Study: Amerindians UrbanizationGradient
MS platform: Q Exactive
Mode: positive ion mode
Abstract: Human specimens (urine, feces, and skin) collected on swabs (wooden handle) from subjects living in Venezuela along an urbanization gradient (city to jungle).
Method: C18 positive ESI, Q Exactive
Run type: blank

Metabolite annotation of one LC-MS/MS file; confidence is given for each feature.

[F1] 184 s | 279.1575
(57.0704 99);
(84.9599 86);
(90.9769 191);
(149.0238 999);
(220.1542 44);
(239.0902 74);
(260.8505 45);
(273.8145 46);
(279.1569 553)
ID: Unknown.

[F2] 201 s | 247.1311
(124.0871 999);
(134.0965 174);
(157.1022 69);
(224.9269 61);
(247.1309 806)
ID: Ion formula C13H20NaO3+; adduct and structure open. This ion alone may not settle the call.
Assigned peaks: 157.1022 C12H13+ loss of CH7NaO3; 247.1309 C13H20NaO3+ precursor

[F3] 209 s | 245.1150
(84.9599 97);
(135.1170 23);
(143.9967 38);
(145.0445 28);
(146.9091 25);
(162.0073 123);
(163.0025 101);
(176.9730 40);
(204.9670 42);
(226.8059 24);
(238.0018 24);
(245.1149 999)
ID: Unassigned.

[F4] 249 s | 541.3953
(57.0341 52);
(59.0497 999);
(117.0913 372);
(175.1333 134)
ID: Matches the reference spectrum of PPG (9). Formula C27H56O10, ion [M+H]+, structure C(C)(COC(C)COC(C)COC(C)CO)OCC(C)OCC(C)OCC(C)OCC(C)OCC(C)O. Regioisomers cannot be ruled out by MS2.
Assigned peaks: 57.0341 C3H5O+; 59.0497 C3H7O+; 117.0913 C6H13O2+; 175.1333 C9H19O3+

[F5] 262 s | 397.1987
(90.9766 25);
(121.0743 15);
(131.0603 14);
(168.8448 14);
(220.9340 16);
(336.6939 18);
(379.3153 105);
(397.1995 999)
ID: No confident match or formula.

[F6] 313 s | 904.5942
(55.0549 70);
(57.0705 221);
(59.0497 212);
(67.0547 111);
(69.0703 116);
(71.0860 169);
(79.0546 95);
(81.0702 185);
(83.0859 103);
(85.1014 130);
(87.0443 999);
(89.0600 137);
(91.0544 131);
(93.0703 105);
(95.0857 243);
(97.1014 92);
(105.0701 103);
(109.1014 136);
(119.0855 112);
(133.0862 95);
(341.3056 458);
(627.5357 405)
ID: [M+NH4]+ of PI 38:4, C47H83O13P (rule-based lipid annotation). Only the total of carbons and double bonds is known.
Assigned peaks: 55.0549 C4H7+; 57.0705 C4H9+; 59.0497 C3H7O+; 67.0547 C5H7+; 69.0703 C5H9+; 71.0860 C5H11+; 79.0546 C6H7+; 81.0702 C6H9+; 83.0859 C6H11+; 85.1014 C6H13+; 87.0443 C4H7O2+; 91.0544 C7H7+; 93.0703 C7H9+; 95.0857 C7H11+; 97.1014 C7H13+; 105.0701 C8H9+; 109.1014 C8H13+; 119.0855 C9H11+; 341.3056 C21H41O3+; 627.5357 C41H71O4+

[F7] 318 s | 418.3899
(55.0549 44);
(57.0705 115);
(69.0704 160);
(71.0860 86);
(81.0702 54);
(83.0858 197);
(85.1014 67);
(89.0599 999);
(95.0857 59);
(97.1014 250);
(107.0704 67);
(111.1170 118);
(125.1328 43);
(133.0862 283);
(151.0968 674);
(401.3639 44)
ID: C24H52NO4+; most likely C24H48O4 as [M+NH4]+. No structure assigned. Likely class: Organooxygen compounds.
Structure candidates for C24H48O4 [M+NH4]+, most likely first: 2-[2-[2-[(Z)-octadec-9-enoxy]ethoxy]ethoxy]ethanol, CCCCCCCCC=CCCCCCCCCOCCOCCOCCO (44%); something else (56%)
Assigned peaks: 55.0549 C4H7+; 57.0705 C4H9+; 69.0704 C5H9+; 71.0860 C5H11+; 81.0702 C6H9+; 83.0858 C6H11+; 85.1014 C6H13+; 95.0857 C7H11+; 97.1014 C7H13+; 107.0704 C4H11O3+; 111.1170 C8H15+; 125.1328 C9H17+; 151.0968 C6H15O4+; 401.3639 C24H49O4+ loss of NH3

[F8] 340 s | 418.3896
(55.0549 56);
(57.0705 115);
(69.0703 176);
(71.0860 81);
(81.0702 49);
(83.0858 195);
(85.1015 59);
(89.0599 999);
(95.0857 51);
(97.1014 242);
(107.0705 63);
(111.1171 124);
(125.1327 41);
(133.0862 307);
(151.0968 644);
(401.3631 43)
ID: C24H52NO4+; most likely C24H48O4 as [M+NH4]+. No structure assigned.
Structure candidates for C24H48O4 [M+NH4]+, most likely first: 2-[2-[2-[(Z)-octadec-9-enoxy]ethoxy]ethoxy]ethanol, CCCCCCCCC=CCCCCCCCCOCCOCCOCCO (44%); something else (56%)
Assigned peaks: 55.0549 C4H7+; 57.0705 C4H9+; 69.0703 C5H9+; 71.0860 C5H11+; 81.0702 C6H9+; 83.0858 C6H11+; 85.1015 C6H13+; 95.0857 C7H11+; 97.1014 C7H13+; 107.0705 C4H11O3+; 111.1171 C8H15+; 125.1327 C9H17+; 151.0968 C6H15O4+; 401.3631 C24H49O4+ loss of NH3
